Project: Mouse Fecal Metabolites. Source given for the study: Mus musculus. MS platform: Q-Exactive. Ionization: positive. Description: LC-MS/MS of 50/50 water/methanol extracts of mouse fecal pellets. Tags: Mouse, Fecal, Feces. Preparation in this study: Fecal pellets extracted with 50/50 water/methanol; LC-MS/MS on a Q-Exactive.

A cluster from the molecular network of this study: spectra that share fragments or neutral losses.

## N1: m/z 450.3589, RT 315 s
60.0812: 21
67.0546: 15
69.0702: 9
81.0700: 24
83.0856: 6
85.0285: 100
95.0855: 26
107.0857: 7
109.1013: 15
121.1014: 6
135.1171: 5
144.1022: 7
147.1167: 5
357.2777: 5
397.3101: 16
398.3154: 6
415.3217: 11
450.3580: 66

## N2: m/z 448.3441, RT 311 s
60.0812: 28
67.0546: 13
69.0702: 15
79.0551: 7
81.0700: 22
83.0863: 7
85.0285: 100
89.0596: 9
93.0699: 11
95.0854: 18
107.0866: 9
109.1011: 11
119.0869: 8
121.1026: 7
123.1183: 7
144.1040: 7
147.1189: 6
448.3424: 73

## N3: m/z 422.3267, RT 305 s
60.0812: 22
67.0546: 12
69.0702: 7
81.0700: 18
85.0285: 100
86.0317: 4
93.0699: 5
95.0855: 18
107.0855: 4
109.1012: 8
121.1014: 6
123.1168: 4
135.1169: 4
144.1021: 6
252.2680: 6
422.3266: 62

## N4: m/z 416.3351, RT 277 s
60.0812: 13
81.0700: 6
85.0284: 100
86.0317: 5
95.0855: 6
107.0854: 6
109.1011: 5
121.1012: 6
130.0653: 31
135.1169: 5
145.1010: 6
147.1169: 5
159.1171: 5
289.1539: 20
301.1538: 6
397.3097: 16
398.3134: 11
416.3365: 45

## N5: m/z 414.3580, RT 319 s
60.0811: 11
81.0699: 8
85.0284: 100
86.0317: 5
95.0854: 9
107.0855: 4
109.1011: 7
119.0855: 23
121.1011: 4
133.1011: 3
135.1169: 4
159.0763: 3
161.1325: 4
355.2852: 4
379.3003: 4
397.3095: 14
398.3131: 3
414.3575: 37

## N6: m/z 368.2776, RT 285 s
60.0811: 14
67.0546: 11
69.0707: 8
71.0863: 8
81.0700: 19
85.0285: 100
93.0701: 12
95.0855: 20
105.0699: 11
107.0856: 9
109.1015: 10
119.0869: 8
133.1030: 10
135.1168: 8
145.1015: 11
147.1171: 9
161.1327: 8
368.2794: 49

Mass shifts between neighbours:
N1 - N5: 36.0009 (+C3)
N4 - N5: 1.9771 (+O -CH2)
N1 - N3: 28.0322 (+C2H4)
N2 - N3: 26.0173 (+C2H2)
N3 - N6: 54.0491 (+C4H6)

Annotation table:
N5: [M+H]+ of CAR 17:0, C24H47NO4 (rule-based lipid annotation).
N1: Composition C27H48NO4+; not identified further. Class: Fatty Acyls.
N4: Fragments are those of a acylcarnitine. Mass fits CAR 16:0;O, C23H45NO5, as [M+H]+.
N3: Fragments are those of a acylcarnitine. Mass fits CAR 18:3, C25H43NO4, as [M+H]+. Double-bond position and branching are not determined.
N2: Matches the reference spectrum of CAR 20:4: C27H45NO4, ion [M+H]+.
N6: Composition C21H38NO4+; not identified further. Class: Fatty Acyls.
